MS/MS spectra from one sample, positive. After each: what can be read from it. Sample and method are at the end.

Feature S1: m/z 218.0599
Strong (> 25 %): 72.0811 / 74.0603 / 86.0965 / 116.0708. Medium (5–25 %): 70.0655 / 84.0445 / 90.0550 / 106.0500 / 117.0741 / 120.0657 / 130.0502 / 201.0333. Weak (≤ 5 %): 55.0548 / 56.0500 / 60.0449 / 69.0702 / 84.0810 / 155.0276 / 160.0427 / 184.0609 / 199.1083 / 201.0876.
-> Precursor ion composition C7H12N3O3S+; no structure assigned. Elutes at 19 s.
Fragment ions: 70.0655 C4H8N+ | 72.0811 C4H10N+ | 74.0603 C3H8NO+ | 84.0445 C4H6NO+ | 86.0965 C5H12N+ | 90.0550 C3H8NO2+ | 106.0500 C3H8NO3+ | 116.0708 C5H10NO2+ | 120.0657 C4H10NO3+ loss of C3H2N2S | 130.0502 C5H8NO3+ loss of C2H4N2S | 155.0276 C6H7N2OS+ loss of CH5NO2 | 201.0333 C7H9N2O3S+ loss of NH3

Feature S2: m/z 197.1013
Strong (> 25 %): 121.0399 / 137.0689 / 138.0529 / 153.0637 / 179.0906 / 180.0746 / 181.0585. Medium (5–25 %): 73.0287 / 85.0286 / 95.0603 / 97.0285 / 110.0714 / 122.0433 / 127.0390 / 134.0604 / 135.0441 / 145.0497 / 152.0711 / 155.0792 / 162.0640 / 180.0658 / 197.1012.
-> C6H14N4NaO2+; most likely C6H14N4O2 as [M+Na]+. No structure assigned. Likely class: Carboxylic acids and derivatives. Elutes at 18 s.
Fragment ions: 73.0287 C3H5O2+ | 85.0286 C4H5O2+ | 95.0603 C5H7N2+ | 110.0714 C5H8N3+ loss of CH6NNaO2 | 137.0689 C5H10N2NaO+ loss of CH4N2O | 138.0529 C5H9NNaO2+ loss of CH5N3 | 153.0637 C5H10N2NaO2+ loss of CH4N2 | 155.0792 C5H12N2NaO2+ loss of CH2N2 | 179.0906 C6H12N4NaO+ loss of H2O | 180.0746 C6H11N3NaO2+ loss of NH3 | 197.1012 C6H14N4NaO2+ precursor
Possible structures for C6H14N4O2 [M+Na]+ (probability): Arginine, NC(N)=NCCCC(N)C(=O)O 31% | something else 69%

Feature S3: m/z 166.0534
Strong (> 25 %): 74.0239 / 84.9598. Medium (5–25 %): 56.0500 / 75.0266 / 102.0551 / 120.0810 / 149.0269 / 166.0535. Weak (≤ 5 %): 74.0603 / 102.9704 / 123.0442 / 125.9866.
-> Methionine sulfoxide, C5H11NO3S, [M+H]+, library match (level 2). SMILES CS(=O)CCC(N)C(=O)O. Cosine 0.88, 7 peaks. Elutes at 18 s.
Fragment ions: 56.0500 C3H6N+ | 74.0239 C2H4NO2+ loss of C3H8OS | 74.0603 C3H8NO+ loss of C2H4O2S | 102.0551 C4H8NO2+ loss of CH4OS | 149.0269 C5H9O3S+ loss of NH3 | 166.0535 C5H12NO3S+ precursor

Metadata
Sample origin: Homo sapiens
Instrument: Q Exactive
Preparation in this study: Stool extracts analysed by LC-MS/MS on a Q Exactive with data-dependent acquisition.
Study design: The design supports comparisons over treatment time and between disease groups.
Material: feces
Clinical group: inflammatory bowel disease
Time: week 2
Title: Untargeted Metabolomics Samples UCSD
